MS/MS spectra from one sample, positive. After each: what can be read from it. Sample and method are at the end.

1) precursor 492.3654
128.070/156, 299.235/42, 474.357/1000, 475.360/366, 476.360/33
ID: Ion C29H50NO5+, likely [M+H]+ of C29H49NO5; structure open. (p = 0.91). RT 180 s.
Peaks:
- m/z 474.357 C29H48NO4+ loss of H2O
- m/z 128.070 C6H10NO2+

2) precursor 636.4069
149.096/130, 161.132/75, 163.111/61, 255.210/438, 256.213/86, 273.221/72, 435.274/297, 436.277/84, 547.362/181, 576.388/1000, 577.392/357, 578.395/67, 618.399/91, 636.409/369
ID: Ion C35H58NO9+, likely [M+H]+ of C35H57NO9; structure open. Likely class: Steroids and steroid derivatives. (p = 0.95). RT 183 s.
Peaks:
- m/z 636.409 C35H58NO9+ precursor
- m/z 618.399 C35H56NO8+ loss of H2O
- m/z 576.388 C33H54NO7+ loss of C2H4O2
- m/z 547.362 C32H51O7+ loss of C3H7NO2
- m/z 435.274 C25H39O6+
- m/z 273.221 C19H29O+
- m/z 255.210 C19H27+
- m/z 163.111 C11H15O+
- m/z 161.132 C12H17+
- m/z 149.096 C10H13O+
Chance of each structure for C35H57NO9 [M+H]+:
- CC(=O)OC1CC(C)CNC12OC1CC3C4CCC5CC(OC6OC(CO)C(O)C(O)C6O)CCC5(C)C4CCC3(C)C1C2C (in silico): 19%
- none of these: 81%

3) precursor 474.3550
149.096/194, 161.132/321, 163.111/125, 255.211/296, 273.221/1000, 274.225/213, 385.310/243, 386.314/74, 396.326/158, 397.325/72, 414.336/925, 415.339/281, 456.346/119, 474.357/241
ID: Ion formula C29H48NO4+; adduct and structure open. Likely class: Steroids and steroid derivatives. (p = 0.99). RT 185 s.
Peaks:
- m/z 474.357 C29H48NO4+ precursor
- m/z 456.346 C29H46NO3+ loss of H2O
- m/z 414.336 C27H44NO2+ loss of C2H4O2
- m/z 396.326 C27H42NO+ loss of C2H6O3
- m/z 385.310 C26H41O2+ loss of C3H7NO2
- m/z 273.221 C19H29O+
- m/z 255.211 C19H27+
- m/z 163.111 C11H15O+
- m/z 161.132 C12H17+
- m/z 149.096 C10H13O+

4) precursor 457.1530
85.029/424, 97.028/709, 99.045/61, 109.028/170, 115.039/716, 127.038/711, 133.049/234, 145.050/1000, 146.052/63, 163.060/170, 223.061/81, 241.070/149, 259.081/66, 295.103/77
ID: Ion formula C17H29O14+; adduct and structure open. Likely class: Organooxygen compounds. (p = 0.97). RT 190 s.
Peaks:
- m/z 295.103 C11H19O9+
- m/z 259.081 C11H15O7+
- m/z 241.070 C11H13O6+
- m/z 223.061 C11H11O5+
- m/z 163.060 C6H11O5+
- m/z 145.050 C6H9O4+
- m/z 133.049 C5H9O4+
- m/z 127.038 C6H7O3+
- m/z 115.039 C5H7O3+
- m/z 109.028 C6H5O2+
- m/z 99.045 C5H7O2+
- m/z 97.028 C5H5O2+
- m/z 85.029 C4H5O2+

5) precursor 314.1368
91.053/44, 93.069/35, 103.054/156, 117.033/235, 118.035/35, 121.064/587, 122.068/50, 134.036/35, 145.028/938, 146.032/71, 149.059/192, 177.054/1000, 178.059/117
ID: [M+H]+, C18H19NO4, COc1cc(C=CC(=O)NCCc2ccc(O)cc2)ccc1O, feruloyltyramine [level 2]. RT 196 s.
Peaks:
- m/z 177.054 C10H9O3+ feruloyl acylium
- m/z 149.059 C9H9O2+ from *C=Cc1ccc(O)c(OC)c1
- m/z 145.028 C9H5O2+
- m/z 121.064 C8H9O+ from *CCc1ccc(O)cc1
- m/z 117.033 C8H5O+
- m/z 103.054 C8H7+
- m/z 93.069 C7H9+

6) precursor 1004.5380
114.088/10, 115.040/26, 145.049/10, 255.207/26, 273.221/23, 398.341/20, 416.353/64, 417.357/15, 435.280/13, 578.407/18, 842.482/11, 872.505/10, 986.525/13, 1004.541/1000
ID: Ion C49H82NO20+, likely [M+H]+ of C49H81NO20; structure open. (p = 0.92). RT 197 s.
Peaks:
- m/z 1004.541 C49H82NO20+ precursor
- m/z 416.353 C27H46NO2+
- m/z 398.341 C27H44NO+
- m/z 273.221 C19H29O+
- m/z 145.049 C6H9O4+
- m/z 115.040 C5H7O3+

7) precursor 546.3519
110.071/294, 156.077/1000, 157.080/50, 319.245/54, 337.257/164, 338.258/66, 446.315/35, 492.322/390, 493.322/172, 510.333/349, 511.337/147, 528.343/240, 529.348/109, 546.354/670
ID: Neutral formula C30H47N3O6 ([M+H]+); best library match His-CA, SMILES OC1CC2C(C(O)CC3CC(O)CCC32C)C2CCC(C(C)CCC(=O)NC(Cc3c[nH]cn3)C(=O)O)C12C. Isomers are not excluded. RT 210 s.
Peaks:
- m/z 546.354 C30H48N3O6+ precursor
- m/z 528.343 C30H46N3O5+ loss of H2O
- m/z 510.333 C30H44N3O4+ loss of 2 H2O
- m/z 492.322 C30H42N3O3+ loss of 3 H2O
- m/z 446.315 C29H40N3O+
- m/z 156.077 C6H10N3O2+ from *NC(Cc1c[nH]cn1)C(=O)O
- m/z 110.071 C5H8N3+ histidine immonium

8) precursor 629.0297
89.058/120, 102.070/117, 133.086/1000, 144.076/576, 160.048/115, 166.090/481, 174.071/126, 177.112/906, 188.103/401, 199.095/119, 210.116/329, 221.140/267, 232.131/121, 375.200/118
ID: Best formula C24H15BrF2N8O6 as [M+H]+; not identified further. RT 231 s.
Peaks:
- m/z 174.071 C11H9FN+

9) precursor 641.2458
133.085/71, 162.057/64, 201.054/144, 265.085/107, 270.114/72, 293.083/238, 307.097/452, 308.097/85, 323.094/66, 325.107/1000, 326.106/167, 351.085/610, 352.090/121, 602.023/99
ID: Ion C36H37N2O9+, likely [M+H]+ of C36H36N2O9; structure open. Likely class: 2-arylbenzofuran flavonoids. (p = 0.98). RT 237 s.
Peaks:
- m/z 351.085 C20H15O6+
- m/z 325.107 C19H17O5+
- m/z 308.097 C11H18NO9+
- m/z 307.097 C19H15O4+
- m/z 293.083 C21H11NO+•
- m/z 265.085 C17H13O3+
- m/z 201.054 C12H9O3+
Chance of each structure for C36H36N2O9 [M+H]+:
- COc1cc(C2Oc3c(OC)cc(C=CC(=O)NCCc4ccc(O)cc4)cc3C2C(=O)NCC(O)c2ccc(O)cc2)ccc1O (in silico): 15%
- none of these: 85%

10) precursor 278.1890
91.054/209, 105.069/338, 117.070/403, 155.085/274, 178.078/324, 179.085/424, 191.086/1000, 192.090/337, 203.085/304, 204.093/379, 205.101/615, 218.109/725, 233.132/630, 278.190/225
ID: Ion formula C20H24N+; adduct and structure open. (p = 1.00). RT 244 s.
Peaks:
- m/z 278.190 C20H24N+ precursor
- m/z 233.132 C18H17+ loss of C2H7N
- m/z 218.109 C17H14+•
- m/z 205.101 C16H13+ loss of C4H11N
- m/z 204.093 C16H12+•
- m/z 191.086 C15H11+ loss of C5H13N
- m/z 179.085 C14H11+ loss of C6H13N
- m/z 178.078 C14H10+•
- m/z 155.085 C12H11+
- m/z 117.070 C9H9+
- m/z 105.069 C8H9+
- m/z 91.054 C7H7+

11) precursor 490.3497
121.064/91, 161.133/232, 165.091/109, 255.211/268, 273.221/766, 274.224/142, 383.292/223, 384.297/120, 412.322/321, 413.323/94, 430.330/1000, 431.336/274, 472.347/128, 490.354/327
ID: Ion C29H48NO5+, likely [M+H]+ of C29H47NO5; structure open. Likely class: Steroids and steroid derivatives. (p = 0.94). RT 250 s.
Peaks:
- m/z 490.354 C29H48NO5+ precursor
- m/z 430.330 C27H44NO3+ loss of C2H4O2
- m/z 412.322 C27H42NO2+ loss of C2H6O3
- m/z 273.221 C19H29O+
- m/z 255.211 C19H27+
- m/z 165.091 C10H13O2+
- m/z 161.133 C12H17+
- m/z 121.064 C8H9O+
Chance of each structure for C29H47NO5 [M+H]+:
- CC(=O)OC1CC(CO)CNC12OC1CC3C4CCC5CC(O)CCC5(C)C4CCC3(C)C1C2C (in silico): 15%
- CC(=O)OC1CCC2(C)C(CCC3C2CCC2(C)C3CC3OC4(NCC(CO)CC4O)C(C)C32)C1 (in silico): 3%
- none of these: 82%

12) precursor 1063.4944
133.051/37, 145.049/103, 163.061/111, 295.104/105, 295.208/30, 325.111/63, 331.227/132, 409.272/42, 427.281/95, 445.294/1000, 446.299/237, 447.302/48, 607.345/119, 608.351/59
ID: Ion C50H79O24+, likely [M+H]+ of C50H78O24; structure open. Likely class: Steroids and steroid derivatives. (p = 0.97). RT 258 s.
Peaks:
- m/z 607.345 C33H51O10+
- m/z 445.294 C27H41O5+
- m/z 409.272 C27H37O3+
- m/z 331.227 C21H31O3+
- m/z 325.111 C12H21O10+
- m/z 145.049 C6H9O4+
Chance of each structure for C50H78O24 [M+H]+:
- CC1CCC2(OC1)OC1CC3C4CCC5CC(OC6OC(CO)C(OC7OC(CO)C(O)C(OC8OCC(O)C(O)C8O)C7OC7OC(CO)C(O)C(O)C7O)C(O)C6O)C(O)CC5(C)C4=CC(=O)C3(C)C1C2C: 30%
- none of these: 70%

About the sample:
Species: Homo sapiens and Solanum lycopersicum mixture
Acquired on: maXis
Serum percent: 0
Material: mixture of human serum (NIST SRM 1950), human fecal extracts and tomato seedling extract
Extract: 70/30 methanol/water, SPE Oasis HLB
Dataset: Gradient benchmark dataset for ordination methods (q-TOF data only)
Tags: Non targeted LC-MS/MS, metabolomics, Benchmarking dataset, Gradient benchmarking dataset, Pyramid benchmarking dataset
